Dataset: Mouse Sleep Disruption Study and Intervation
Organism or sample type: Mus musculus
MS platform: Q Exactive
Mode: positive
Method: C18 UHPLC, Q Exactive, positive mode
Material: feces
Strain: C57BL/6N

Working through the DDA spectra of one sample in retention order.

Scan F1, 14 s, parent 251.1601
strong (>30%): 72.081 [C4H10N+] 198.112 [C10H16NO3+ (2 H2O + NH3 lost)] 216.123 [C10H18NO4+ (H2O + NH3 lost)] 251.160 [C10H23N2O5+ (precursor)]
medium (5-30%): 70.065 [C4H8N+] 73.084 84.081 [C5H10N+] 215.139 [C10H19N2O3+ (2 H2O lost)] 233.149 [C10H21N2O4+ (H2O lost)] 234.133 [C10H20NO5+ (NH3 lost)]
weak (<5%): 89.107 [C4H13N2+] 199.116 217.127 232.926
ID: Likely formula C10H22N2O5 ([M+H]+, ion C10H23N2O5+).
Structure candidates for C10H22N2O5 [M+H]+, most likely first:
  NCCCCNCC(=O)C(O)C(O)C(O)CO (in silico), p=0.05
  NCCCCNC1C(O)OC(CO)C(O)C1O (in silico), p=0.04
  NCCCCNCC1(O)OC(CO)C(O)C1O (in silico), p=0.04
  NCCCCNC(C=O)C(O)C(O)C(O)CO (in silico), p=0.03
  other, p=0.84

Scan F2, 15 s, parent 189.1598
strong (>30%): 60.081 [C3H10N+] 72.081 [C4H10N+] 84.081 [C5H10N+] 100.076 [C5H10NO+ (C4H11NO lost)] 130.086 [C6H12NO2+ (C3H9N lost)] 147.025 189.160 [C9H21N2O2+ (precursor)]
medium (5-30%): 119.030 129.014 129.102 [C6H13N2O+ (C3H8O lost)] 148.026 161.052 165.036 171.149 [C9H19N2O+ (H2O lost)]
ID: Composition C9H21N2O2+; not identified further.

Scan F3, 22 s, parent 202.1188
strong (>30%): 70.065 [C4H8N+] 71.061 [C3H7N2+] 202.118 [C8H16N3O3+ (precursor)]
medium (5-30%): 71.049 84.081 88.076 88.087 [C3H10N3+] 102.091 114.055 [C5H8NO2+ (C3H8N2O lost)] 116.071 140.118 [C7H14N3+ (CH2O3 lost)] 158.129 [C7H16N3O+ (CO2 lost)] 166.123 184.133
ID: Level 3: C8H15N3O3 | [M+H]+ | 2-Oxo-5-(3,3-dimethylguanidine-1-yl)pentanoic acid or isomer | CN(C)C(=N)NCCCC(=O)C(=O)O

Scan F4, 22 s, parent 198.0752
strong (>30%): 87.044 [C4H7O2+] 112.039 [C5H6NO2+ (C4H6O2 lost)] 154.050 [C7H8NO3+ (C2H4O lost)] 198.076 [C9H12NO4+ (precursor)]
medium (5-30%): 110.071 134.060 [C8H8NO+ (CH2O2 + H2O lost)] 136.039 [C7H6NO2+ (C2H6O2 lost)] 152.070 [C8H10NO2+ (CH2O2 lost)] 155.054 162.055 [C9H8NO2+ (2 H2O lost)] 174.991 180.065 [C9H10NO3+ (H2O lost)] 181.097 193.002
ID: Composition C9H12NO4+; not identified further.
Structure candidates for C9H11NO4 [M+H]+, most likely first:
  CC(O)C1C(=O)N2C(C(=O)O)=CCC12, p=0.10
  other, p=0.90

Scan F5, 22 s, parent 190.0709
strong (>30%): 130.050 [C5H8NO3+ (piece *CC(N=C(C)O)C(=O)O)]
medium (5-30%): 72.081 [C4H10N+] 84.044 [C4H6NO+] 84.081 [C5H10N+] 102.055 [C4H8NO2+ (C3H4O3 lost)] 126.091 131.053 144.102 144.113 148.060 [C5H10NO4+ (C2H2O lost)]
weak (<5%): 118.086 [C5H12NO2+ (C2O3 lost)] 127.123 172.060 [C7H10NO4+ (H2O lost)] 172.097
ID: [M+H]+, C7H11NO5, CC(O)=NC(CCC(=O)O)C(=O)O, N-acetyl-dl-glutamic acid [level 2]

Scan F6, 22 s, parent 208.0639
strong (>30%): 114.055 [C5H8NO2+ (C2H6O2S lost)] 114.091 [C6H12NO+ (CH2O3S lost)] 119.016 [C4H7O2S+ (C3H7NO2 lost)] 133.032 [C5H9O2S+ (C2H5NO2 lost)] 144.065 [C6H10NO3+ (CH4OS lost)] 162.058 [C6H12NO2S+ (CH2O2 lost)] 162.092
medium (5-30%): 61.012 81.034 [C5H5O+] 86.060 [C4H8NO+] 88.039 [C3H6NO2+] 98.060 [C5H8NO+] 191.037 [C7H11O4S+ (NH3 lost)] 208.062 [C7H14NO4S+ (precursor)]
ID: Likely formula C7H13NO4S ([M+H]+, ion C7H14NO4S+).
Structure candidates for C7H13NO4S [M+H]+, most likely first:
  2-(carboxymethylamino)-4-methylsulfanylbutanoic acid, CSCCC(NCC(=O)O)C(=O)O, p=0.31
  2-[(2-hydroxyacetyl)amino]-4-methylsulfanylbutanoic acid, CSCCC(NC(=O)CO)C(=O)O (in silico), p=0.03
  other, p=0.66

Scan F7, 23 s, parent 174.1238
strong (>30%): 174.124 [C7H16N3O2+ (precursor)]
medium (5-30%): 71.061 [C3H7N2+] 72.081 [C4H10N+] 86.060 [C4H8NO+ (C3H8N2O lost)] 86.096 [C5H12N+ (C2H4N2O2 lost)] 87.044 [C4H7O2+ (C3H9N3 lost)] 104.070 [C4H10NO2+ (C3H6N2 lost)] 114.055 [C5H8NO2+ (C2H8N2 lost)] 118.086 [C5H12NO2+ (C2H4N2 lost)] 129.102 [C6H13N2O+ (CH3NO lost)]
weak (<5%): 57.045 [C2H5N2+] 88.087 [C3H10N3+ (C4H6O2 lost)] 128.070 [C6H10NO2+ (CH6N2 lost)] 132.102 [C6H14NO2+ (CH2N2 lost)]
ID: Likely formula C7H15N3O2 ([M+H]+, ion C7H16N3O2+). Class: Carboxylic acids and derivatives.
Structure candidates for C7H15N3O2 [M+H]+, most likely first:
  CN=C(N)NC(C(=O)O)C(C)C (in silico), p=0.05
  CN=C(NC)NCCCC(=O)O (in silico), p=0.04
  NIO, CC(=N)NCCCC(N)C(=O)O, p=0.04
  other, p=0.87

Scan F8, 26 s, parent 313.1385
strong (>30%): 70.065 [C4H8N+] 72.081 [C4H10N+] 84.081 [C5H10N+] 126.055 [C6H8NO2+] 295.128 [C14H19N2O5+ (H2O lost)] 313.139 [C14H21N2O6+ (precursor)]
medium (5-30%): 61.011 97.028 [C5H5O2+] 116.071 [C5H10NO2+] 128.071 [C6H10NO2+] 130.086 [C6H12NO2+] 248.058 250.107 [C13H16NO4+ (CH5NO2 lost)] 296.112 [C14H18NO6+ (NH3 lost)]
ID: Ion C14H21N2O6+; neutral C14H20N2O6, RDBE 6; structure open.

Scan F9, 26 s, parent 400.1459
strong (>30%): 136.062 [C5H6N5+] 152.057 [C5H6N5O+] 162.055 [C9H8NO2+]
medium (5-30%): 61.040 70.065 [C4H8N+] 84.081 [C5H10N+] 85.028 [C4H5O2+] 86.096 [C5H12N+] 116.071 [C5H10NO2+] 137.046 [C5H5N4O+] 163.058 268.104 [C10H14N5O4+] 338.086 400.144 [C15H22N5O8+ (precursor)]
ID: Likely formula C15H21N5O8 ([M+H]+, ion C15H22N5O8+). Class: Purine nucleosides.
Structure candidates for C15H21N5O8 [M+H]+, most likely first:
  Nc1ncnc2c1ncn2C1OC(COC2OC(CO)C(O)C2O)C(O)C1O, p=0.14
  Nc1ncnc2c1ncn2C1OC(CO)C(O)C1OC1OC(CO)C(O)C1O, p=0.11
  Nc1ncnc2c1ncn2C1OC(CO)C(OC2OC(CO)C(O)C2O)C1O, p=0.04
  Nc1ncnc2c1ncn2C1OC(COC2OCC(O)C(O)C2O)C(O)C1O, p=0.04
  OCC1OC(Nc2ncnc3c2ncn3C2OC(CO)C(O)C2O)C(O)C1O, p=0.03
  other, p=0.64

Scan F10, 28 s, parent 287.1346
strong (>30%): 70.065 [C4H8N+] 72.081 [C4H10N+] 171.149 [C9H19N2O+] 244.129 [C10H18N3O4+ (HNCO lost)] 269.113 270.108 [C11H16N3O5+ (NH3 lost)] 287.134 [C11H19N4O5+ (precursor)]
medium (5-30%): 84.081 [C5H10N+] 116.071 [C5H10NO2+] 199.144 [C10H19N2O2+ (CN2O3 lost)] 208.108 [C10H14N3O2+ (CH5NO3 lost)] 226.119 [C10H16N3O3+ (CH3NO2 lost)] 234.087 [C11H12N3O3+ (2 H2O + NH3 lost)] 252.098 [C11H14N3O4+ (H2O + NH3 lost)]
ID: Composition C11H19N4O5+; not identified further.

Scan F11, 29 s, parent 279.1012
strong (>30%): 84.045 [C4H6NO+] 104.053 [C4H10NS+] 133.032 [C5H9O2S+] 150.058 [C5H12NO2S+]
medium (5-30%): 56.050 [C3H6N+] 70.065 86.097 88.039 130.050 [C5H8NO3+] 158.060 214.144 216.069 [C9H14NO3S+ (CH5NO2 lost)] 235.180 260.149
ID: [M+H]+ of C10H18N2O5S. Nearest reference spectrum gamma-Glutamylmethionine, CSCCC(N=C(O)CCC(N)C(=O)O)C(=O)O; the fit is partial, so an isomer is as likely.

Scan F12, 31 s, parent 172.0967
strong (>30%): 69.070 [C5H9+] 76.039 [C2H6NO2+ (C6H8O lost)] 114.091 [C6H12NO+ (C2H2O2 lost)] 126.091 [C7H12NO+ (CH2O2 lost)] 131.118 172.097 [C8H14NO3+ (precursor)]
medium (5-30%): 70.074 72.045 [C3H6NO+] 72.081 [C4H10N+] 86.096 [C5H12N+ (C3H2O3 lost)] 97.065 [C6H9O+ (C2H5NO2 lost)] 148.977
weak (<5%): 130.086 130.966
ID: Composition C8H14NO3+; not identified further. Class: Carboxylic acids and derivatives.

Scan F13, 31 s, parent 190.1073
strong (>30%): 69.070 [C5H9+] 76.040 [C2H6NO2+] 172.097 [C8H14NO3+ (H2O lost)]
medium (5-30%): 97.065 [C6H9O+ (C2H7NO3 lost)] 115.075 [C6H11O2+ (C2H5NO2 lost)] 126.091 [C7H12NO+ (CH2O2 + H2O lost)] 144.102 [C7H14NO2+ (CH2O2 lost)] 154.086 [C8H12NO2+ (2 H2O lost)] 173.100
weak (<5%): 70.074 73.065 [C4H9O+] 86.097 [C5H12N+] 110.060 130.086
ID: Composition C8H16NO4+; not identified further.

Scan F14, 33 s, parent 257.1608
strong (>30%): 197.128 [C10H17N2O2+ (CH4N2O lost)] 198.112 [C10H16NO3+ (CH5N3 lost)] 257.161 [C11H21N4O3+ (precursor)]
medium (5-30%): 70.065 [C4H8N+] 74.024 [C2H4NO2+] 84.081 [C5H10N+] 86.097 [C5H12N+] 100.076 [C5H10NO+] 116.071 [C5H10NO2+] 128.107 [C7H14NO+] 142.097 [C6H12N3O+] 160.108 [C6H14N3O2+ (C5H7NO lost)] 199.116 214.119 [C9H16N3O3+ (C2H5N lost)]
ID: Likely formula C11H20N4O3 ([M+H]+, ion C11H21N4O3+).
Structure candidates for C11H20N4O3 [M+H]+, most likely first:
  N=C(N)NCCCCC(=O)N1CCCC1C(=O)O (in silico), p=0.20
  other, p=0.80

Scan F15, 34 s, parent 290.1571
strong (>30%): 84.081 [C5H10N+] 85.028 [C4H5O2+] 86.096 [C5H12N+] 111.044 [C6H7O2+] 129.054 [C6H9O3+] 143.118 173.128 290.159 [C13H24NO6+ (precursor)]
medium (5-30%): 60.081 [C3H10N+] 72.081 [C4H10N+] 116.071 [C5H10NO2+] 187.144 213.075 [C10H13O5+ (C3H11NO lost)] 231.086 [C10H15O6+ (C3H9N lost)]
ID: Likely formula C13H23NO6 ([M+H]+, ion C13H24NO6+).

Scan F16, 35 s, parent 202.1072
strong (>30%): 86.097 [C5H12N+] 122.060 [C7H8NO+ (C2H8O3 lost)] 132.102 [C6H14NO2+ (C3H2O2 lost)]
medium (5-30%): 70.065 [C4H8N+] 72.081 [C4H10N+] 88.039 [C3H6NO2+] 123.063 140.071 [C7H10NO2+ (C2H6O2 lost)] 142.086 [C7H12NO2+ (C2H4O2 lost)] 156.138 157.133 158.081 [C7H12NO3+ (C2H4O lost)] 184.097 [C9H14NO3+ (H2O lost)] 202.107 [C9H16NO4+ (precursor)]
ID: Composition C9H16NO4+; not identified further.

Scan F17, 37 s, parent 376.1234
strong (>30%): 165.055 [C9H9O3+] 183.065 [C9H11O4+]
medium (5-30%): 86.096 137.059 [C8H9O2+] 166.058 184.069 216.123 [C10H18NO4+] 293.149 341.171
weak (<5%): 70.065 84.081 116.071 311.159 359.181
ID: Likely formula C15H18O10 ([M+NH4]+, ion C15H22NO10+).
Structure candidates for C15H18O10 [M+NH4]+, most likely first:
  O=C(O)CCc1cc(O)cc(OC2OC(C(=O)O)C(O)C(O)C2O)c1, p=0.08
  O=C(CCc1cc(O)cc(O)c1)OC1OC(C(=O)O)C(O)C(O)C1O (in silico), p=0.03
  other, p=0.89

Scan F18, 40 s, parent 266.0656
strong (>30%): 88.039 [C3H6NO2+] 96.044 [C5H6NO+] 202.050 [C11H8NO3+ (CH2O2 + H2O lost)] 220.061 [C11H10NO4+ (CH2O2 lost)] 230.045 [C12H8NO4+ (2 H2O lost)] 248.055 [C12H10NO5+ (H2O lost)]
medium (5-30%): 70.065 [C4H8N+] 84.081 86.096 90.055 122.071 203.053 231.048 266.066 [C12H12NO6+ (precursor)]
ID: Composition C12H12NO6+; not identified further.

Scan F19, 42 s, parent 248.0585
strong (>30%): 104.053 [C4H10NS+] 116.071 [C5H10NO2+] 248.058 [C9H14NO5S+ (precursor)]
medium (5-30%): 56.050 [C3H6N+] 70.065 [C4H8N+] 81.034 [C5H5O+] 86.097 [C5H12N+] 138.037 [C7H8NS+] 174.022 [C6H8NO3S+ (C3H6O2 lost)] 184.043 [C8H10NO2S+ (CH2O2 + H2O lost)] 184.097 [C9H14NO3+ (O2S lost)] 186.022 [C7H8NO3S+ (C2H6O2 lost)] 230.048 [C9H12NO4S+ (H2O lost)] 231.069
ID: Composition C9H14NO5S+; not identified further. Class: Carboxylic acids and derivatives.

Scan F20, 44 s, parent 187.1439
strong (>30%): 86.096 [C5H12N+] 128.107 [C7H14NO+ (piece *CCCCCNC(C)=O)] 145.133 [C7H17N2O+ (C2H2O lost)]
medium (5-30%): 55.935 69.070 [C5H9+] 72.045 [C3H6NO+] 100.039 123.945 128.951 146.060 146.137 163.940 181.951 187.144 [C9H19N2O2+ (precursor)]
ID: Level 2: N-(5-acetamidopentyl)acetamide | C9H18N2O2 | [M+H]+ | CC(=O)NCCCCCNC(C)=O

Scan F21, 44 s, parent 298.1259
strong (>30%): 120.081 [C8H10N+] 234.112 [C13H16NO3+ (CH2O2 + H2O lost)] 262.107 [C14H16NO4+ (2 H2O lost)] 280.117 [C14H18NO5+ (H2O lost)]
medium (5-30%): 70.065 [C4H8N+] 84.081 [C5H10N+] 116.071 [C5H10NO2+] 122.071 131.057 132.081 [C9H10N+] 139.098 166.086 [C9H12NO2+] 178.086 [C10H12NO2+] 281.120
ID: Likely formula C14H19NO6 ([M+H]+, ion C14H20NO6+). Class: Carboxylic acids and derivatives.
Structure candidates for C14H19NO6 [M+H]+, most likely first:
  O=C(O)C(Cc1ccccc1)NCC1(O)OCC(O)C1O, p=0.24
  O=C(O)C(Cc1ccccc1)NCC(=O)C(O)C(O)CO, p=0.19
  other, p=0.57

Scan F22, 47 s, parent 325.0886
strong (>30%): 204.069 [C8H14NO3S+]
medium (5-30%): 57.070 [C4H9+] 70.065 [C4H8N+] 86.096 [C5H12N+] 115.075 [C6H11O2+] 116.071 [C5H10NO2+] 120.996 [C3H5O3S+] 122.027 [C3H8NO2S+] 151.984 [C3H6NO2S2+] 205.072 206.085 [C8H16NO3S+] 211.144 [C11H19N2O2+] 213.124 [C10H17N2O3+] 241.031 [C6H13N2O4S2+ (C5H8O lost)]
ID: Likely formula C11H20N2O5S2 ([M+H]+, ion C11H21N2O5S2+). Class: Carboxylic acids and derivatives.
Structure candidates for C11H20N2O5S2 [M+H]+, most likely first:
  CCCCC(=O)NC(CSSCC(N)C(=O)O)C(=O)O (in silico), p=0.22
  other, p=0.78

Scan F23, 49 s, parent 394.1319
strong (>30%): 150.055 [C8H8NO2+] 151.039 [C8H7O3+] 178.050 [C9H8NO3+] 179.034 [C9H7O4+] 182.045 [C8H8NO4+] 196.060 [C9H10NO4+] 238.071 298.092 [C13H16NO7+ (C2H8O4 lost)] 316.101 [C13H18NO8+ (C2H6O3 lost)] 358.113 [C15H20NO9+ (2 H2O lost)] 376.123 [C15H22NO10+ (H2O lost)]
medium (5-30%): 85.028 [C4H5O2+] 136.040 [C7H6NO2+] 256.081 [C11H14NO6+]
ID: Likely formula C15H23NO11 ([M+H]+, ion C15H24NO11+).
Structure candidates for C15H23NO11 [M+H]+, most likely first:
  CC(=O)NC1C(O)CC(O)(C(=O)O)OC1C(OC(C)=O)C(O)COC(C)=O, p=0.24
  CC(=O)NC1C(O)CC(O)(C(=O)O)OC1C(O)C(COC(C)=O)OC(C)=O, p=0.07
  CC(=O)NC(C(O)CC(=O)C(=O)O)C(O)C(OC(C)=O)C(O)COC(C)=O, p=0.04
  other, p=0.65

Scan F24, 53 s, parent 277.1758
strong (>30%): 100.076 [C5H10NO+] 118.086 [C5H12NO2+] 277.177 [C12H25N2O5+ (precursor)]
medium (5-30%): 70.066 [C4H8N+] 72.081 [C4H10N+] 84.081 [C5H10N+] 86.097 [C5H12N+] 113.964 197.018 213.923 259.166 [C12H23N2O4+ (H2O lost)]
weak (<5%): 153.091 [C9H13O2+] 231.133 235.169
ID: Likely formula C12H24N2O5 ([M+H]+, ion C12H25N2O5+).

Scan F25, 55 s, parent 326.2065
strong (>30%): 70.065 [C4H8N+] 132.044 [C8H6NO+] 204.069 213.124 [C10H17N2O3+]
medium (5-30%): 72.081 [C4H10N+] 84.081 [C5H10N+] 86.096 [C5H12N+] 115.075 [C6H11O2+] 116.071 [C5H10NO2+] 150.055 [C8H8NO2+] 183.148 [C10H19N2O+] 211.145 [C11H19N2O2+] 274.905 326.207 [C16H28N3O4+ (precursor)]
ID: Likely formula C16H27N3O4 ([M+H]+, ion C16H28N3O4+).
Structure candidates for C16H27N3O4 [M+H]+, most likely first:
  Ile-Pro-Pro, CCC(C)C(N)C(=O)N1CCCC1C(=O)N1CCCC1C(=O)O, p=0.45
  Leu-Pro-Pro, CC(C)CC(N)C(=O)N1CCCC1C(=O)N1CCCC1C(=O)O, p=0.36
  other, p=0.19

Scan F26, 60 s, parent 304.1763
strong (>30%): 86.097 [C5H12N+] 245.128 304.176 [C14H26NO6+ (precursor)]
medium (5-30%): 72.081 [C4H10N+] 85.029 [C4H5O2+] 87.100 116.071 [C5H10NO2+] 125.060 [C7H9O2+] 143.070 [C7H11O3+] 145.097 217.134 227.092 [C11H15O5+ (C3H11NO lost)] 245.102 [C11H17O6+ (C3H9N lost)] 246.132
ID: Lipid: CAR 7:1;O2 (C14H25NO6, [M+H]+).

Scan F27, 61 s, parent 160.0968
strong (>30%): 57.070 [C4H9+] 76.039 [C2H6NO2+ (C5H8O lost)] 85.065 [C5H9O+ (C2H5NO2 lost)] 113.964
medium (5-30%): 55.935 58.074 72.081 [C4H10N+ (C3H4O3 lost)] 72.937 90.948 128.951 131.974 135.945 146.961
weak (<5%): 153.956
ID: Likely formula C7H13NO3 ([M+H]+, ion C7H14NO3+).
Structure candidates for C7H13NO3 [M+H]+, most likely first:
  Gly-C5:0, CCCCC(=O)NCC(=O)O, p=0.30
  Isovalerylglycine, CC(C)CC(=O)NCC(=O)O, p=0.15
  2-methylbutyrylglycine, CCC(C)C(=O)NCC(=O)O, p=0.05
  other, p=0.50

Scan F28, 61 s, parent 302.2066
strong (>30%): 86.097 [C5H12N+]
medium (5-30%): 70.065 [C4H8N+] 72.081 [C4H10N+] 84.081 [C5H10N+] 87.100 116.070 [C5H10NO2+] 159.113 185.165 [C10H21N2O+] 189.123 [C8H17N2O3+] 199.180 [C11H23N2O+] 200.184 213.160 227.175 285.180
ID: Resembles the [M+H]+ spectrum of H-Leu-Ile-OH (CCC(C)C(NC(=O)C(N)CC(C)C)C(=O)O, m/z 245.1860); the precursor differs by +C2H3NO. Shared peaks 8, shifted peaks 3. Likely C14H27N3O4, observed as [M+H]+. The link is tentative.

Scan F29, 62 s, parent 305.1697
strong (>30%): 100.076 [C5H10NO+] 146.081 [C6H12NO3+] 259.165 [C12H23N2O4+ (CH2O2 lost)]
medium (5-30%): 84.081 [C5H10N+] 85.028 [C4H5O2+] 86.097 [C5H12N+] 116.071 [C5H10NO2+] 125.060 [C7H9O2+] 129.102 [C6H13N2O+] 132.102 [C6H14NO2+] 145.097 [C6H13N2O2+] 260.168 287.159 [C13H23N2O5+ (H2O lost)] 305.172 [C13H25N2O6+ (precursor)]
ID: Likely formula C13H24N2O6 ([M+H]+, ion C13H25N2O6+). Class: Carboxylic acids and derivatives.

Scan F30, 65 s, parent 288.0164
strong (>30%): 162.055 [C9H8NO2+] 242.012 [C9H8NO5S+ (CH2O2 lost)]
medium (5-30%): 72.081 86.096 163.058 243.015 270.006 [C10H8NO6S+ (H2O lost)]
weak (<5%): 70.065 84.081 116.071 143.118 144.102 288.017 [C10H10NO7S+ (precursor)]
ID: Likely formula C10H9NO7S ([M+H]+, ion C10H10NO7S+).
Structure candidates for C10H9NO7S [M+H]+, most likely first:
  O=C(O)CC1C(=O)Nc2ccc(OS(=O)(=O)O)cc21 (in silico), p=0.11
  other, p=0.89

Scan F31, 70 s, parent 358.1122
strong (>30%): 70.065 [C4H8N+] 86.097 [C5H12N+] 116.070 [C5H10NO2+] 179.034 [C9H7O4+]
medium (5-30%): 72.081 [C4H10N+] 84.045 [C4H6NO+] 84.081 [C5H10N+] 151.039 [C8H7O3+] 178.050 [C9H8NO3+] 183.098 199.180 215.138 236.984 254.995
ID: Composition C15H20NO9+; not identified further.

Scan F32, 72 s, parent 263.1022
strong (>30%): 202.086 [C12H12NO2+ (CH3NO2 lost)] 246.076 [C13H12NO4+ (NH3 lost)]
medium (5-30%): 86.096 144.081 [C10H10N+] 146.060 [C9H8NO+] 156.081 [C11H10N+] 158.096 [C11H12N+] 160.076 [C10H10NO+] 182.060 [C12H8NO+ (CH7NO3 lost)] 188.070 [C11H10NO2+ (C2H5NO2 lost)] 200.071 [C12H10NO2+ (CH5NO2 lost)] 203.089 228.065 [C13H10NO3+ (H2O + NH3 lost)] 263.101 [C13H15N2O4+ (precursor)]
ID: Likely formula C13H14N2O4 ([M+H]+, ion C13H15N2O4+).
Structure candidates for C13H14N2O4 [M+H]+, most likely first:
  2-(1H-indol-3-ylmethylamino)butanedioic acid, O=C(O)CC(NCc1c[nH]c2ccccc12)C(=O)O, p=0.10
  other, p=0.90

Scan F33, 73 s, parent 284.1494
strong (>30%): 205.047 225.076 [C11H13O5+ (C3H9N lost)]
medium (5-30%): 181.049 [C9H9O4+] 226.079 239.023
weak (<5%): 69.070 81.070 225.098
ID: Likely formula C14H22NO5 ([M]+, ion C14H22NO5+).
Structure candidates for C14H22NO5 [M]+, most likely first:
  COc1cc(C(=O)OCC[N+](C)(C)C)cc(OC)c1O (in silico), p=0.21
  other, p=0.79
